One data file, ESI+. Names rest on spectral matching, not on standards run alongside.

{"spectrumId": 1, "selectedIonMz": 323.2209, "chargeState": "1+", "mz": [81.0705, 93.0703, 95.0496, 95.0859, 99.0444, 99.0807, 105.0704, 107.0858, 109.0652, 109.1016, 119.0857, 121.1015, 123.0806, 123.1171, 125.0964, 133.1012, 135.0806, 153.0912, 165.0906, 173.1348, 241.1985, 259.2056, 260.2088, 287.2053, 289.1843, 305.2156, 307.1945, 323.2253], "rel": [373, 298, 205, 421, 214, 285, 258, 407, 227, 344, 299, 372, 252, 227, 201, 217, 219, 255, 200, 947, 222, 999, 215, 228, 338, 295, 246, 353], "annotation": ["C6H9+", "C7H9+", "C6H7O+", "C7H11+", "C5H7O2+", "C6H11O+", "C8H9+", "C8H11+", "C7H9O+", "C8H13+", "C9H11+", "C9H13+", "C8H11O+", "C9H15+", "C8H13O+ loss of C11H18O3", "", "C9H11O+ loss of C10H20O3", "C9H13O2+ loss of C10H18O2", "C10H13O2+ loss of C9H18O2", "", "", "C18H27O+ loss of CH2O2 + H2O", "", "", "", "", "", "C19H31O4+ precursor"]}
-> Ion formula C19H31O4+; adduct and structure open. Estimated probability 0.96. tR 4.5 min.

{"spectrumId": 2, "selectedIonMz": 544.4088, "chargeState": "1+", "mz": [81.0704, 83.0496, 85.0653, 87.0446, 89.0602, 93.0702, 95.0496, 95.0860, 97.1016, 99.0445, 101.0601, 103.0757, 107.0858, 109.0662, 109.1015, 115.1120, 117.0913, 123.0808, 125.0960, 127.0758, 133.0860, 143.1066, 147.1033, 173.1536, 177.1123, 191.1274, 355.2311, 447.3467], "rel": [112, 97, 88, 146, 999, 118, 99, 126, 145, 158, 127, 158, 167, 98, 105, 768, 135, 103, 194, 78, 698, 99, 144, 458, 204, 129, 77, 92], "annotation": ["C6H9+", "C5H7O+", "C5H9O+", "C4H7O2+", "C4H9O2+", "C7H9+", "C6H7O+", "C7H11+", "C7H13+", "C5H7O2+", "C5H9O2+", "C5H11O2+", "C8H11+", "", "C8H13+", "C7H15O+", "C6H13O2+", "C8H11O+", "C8H13O+", "C7H11O2+", "", "C8H15O2+", "", "C10H21O2+", "C8H17O4+", "C9H19O4+", "C16H35O8+ loss of C10H23NO2", ""]}
-> Ion C26H58NO10+, likely [M+NH4]+ of C26H54O10; structure open. Likely class: Organooxygen compounds. Estimated probability 0.96. tR 4.4 min.
Candidates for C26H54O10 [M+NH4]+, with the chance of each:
  CCCCOCC(C)OCC(C)OCC(C)OCC(C)OCCOCCOCCOCCOCCO (in silico) 0.10
  other 0.90

{"spectrumId": 3, "selectedIonMz": 415.2457, "chargeState": "1+", "mz": [81.0705, 83.0861, 93.0703, 97.1016, 98.9846, 101.0965, 107.0858, 117.0913, 125.0000, 125.0963, 143.0104, 155.0104, 169.0258, 189.1121, 197.0573, 199.0730, 200.0761, 225.0890, 227.1274, 243.0991, 244.1026, 297.1461, 298.1492, 299.1616, 315.1568, 343.1879, 397.2342, 415.2455], "rel": [142, 348, 48, 87, 497, 544, 58, 55, 260, 154, 976, 69, 49, 71, 197, 999, 85, 83, 55, 962, 105, 493, 92, 261, 154, 199, 155, 244], "annotation": ["C6H9+", "C6H11+", "", "", "H4O4P+", "C6H13O+", "", "C6H13O2+", "C2H6O4P+", "", "C2H8O5P+", "C3H8O5P+", "C4H10O5P+", "", "C6H14O5P+", "C6H16O5P+", "", "C8H18O5P+ loss of C10H22O3", "", "C8H20O6P+ loss of C10H20O2", "", "C12H26O6P+ loss of C6H14O2", "", "C12H28O6P+ loss of C6H12O2", "C12H28O7P+ loss of C6H12O", "C14H32O7P+ loss of C4H8O", "C18H38O7P+ loss of H2O", "C18H40O8P+ precursor"]}
-> Level 3: C18H39O8P | [M+H]+ | CCCCOCCOP(=O)(OCCOCCCC)OCCOCCC(C)O or isomer. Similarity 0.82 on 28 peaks. tR 4.5 min.

{"spectrumId": 4, "selectedIonMz": 447.2933, "chargeState": "1+", "mz": [79.0555, 81.0704, 83.0503, 85.0654, 91.0554, 93.0703, 95.0498, 95.0860, 97.0661, 99.0444, 105.0713, 107.0858, 109.0651, 109.1014, 119.0857, 121.1016, 123.0807, 125.0977, 133.0648, 133.1014, 135.0806, 137.0978, 145.1029, 151.0768, 165.0928, 193.1238, 227.1311, 447.2924], "rel": [15, 30, 17, 20, 15, 32, 25, 31, 17, 28, 19, 36, 23, 27, 36, 23, 26, 21, 67, 26, 28, 18, 16, 16, 16, 16, 15, 999], "annotation": ["", "C6H9+", "", "C5H9O+", "", "C7H9+", "C6H7O+", "C7H11+", "", "C5H7O2+", "", "C8H11+", "C7H9O+", "C8H13+", "C9H11+", "C9H13+", "C8H11O+", "", "C9H9O+", "", "C9H11O+", "", "", "", "", "", "", "C21H44NaO8+ precursor"]}
-> Ion C21H44NaO8+, likely [M+Na]+ of C21H44O8; structure open. Likely class: Organooxygen compounds. Another ion of the same compound would help confirm this. Estimated probability 0.92. tR 4.1 min.

{"spectrumId": 5, "selectedIonMz": 349.2021, "chargeState": "1+", "mz": [81.0705, 91.0547, 93.0705, 95.0496, 95.0860, 99.0444, 105.0702, 107.0859, 109.0651, 109.1015, 119.0856, 121.1014, 123.0807, 125.0966, 131.0860, 133.1012, 135.0803, 135.1167, 149.0961, 159.1189, 167.1086, 174.1301, 256.2632, 269.1946, 287.2002, 315.2003, 333.2059, 349.1990], "rel": [170, 503, 211, 122, 235, 122, 147, 271, 177, 192, 243, 187, 148, 153, 121, 166, 126, 150, 131, 154, 129, 163, 197, 172, 160, 128, 391, 999], "annotation": ["C6H9+", "C7H7+", "C7H9+", "C6H7O+", "C7H11+", "C5H7O2+", "C8H9+", "C8H11+", "C7H9O+", "C8H13+", "C9H11+", "C9H13+", "C8H11O+", "C8H13O+", "C10H11+", "", "C9H11O+", "C10H15+", "C10H13O+", "", "", "", "", "", "C19H27O2+ loss of CH2O3", "", "", "C20H29O5+ precursor"]}
-> Ion formula C20H29O5+; adduct and structure open. Estimated probability 0.99. tR 4.5 min.

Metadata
Listed for the study as a whole: Homo sapiens, environmental samples
MS platform: Orbitrap (Q-Exactive)
Preparation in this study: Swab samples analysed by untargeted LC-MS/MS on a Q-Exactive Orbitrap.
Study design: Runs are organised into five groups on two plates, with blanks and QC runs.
Material: swab
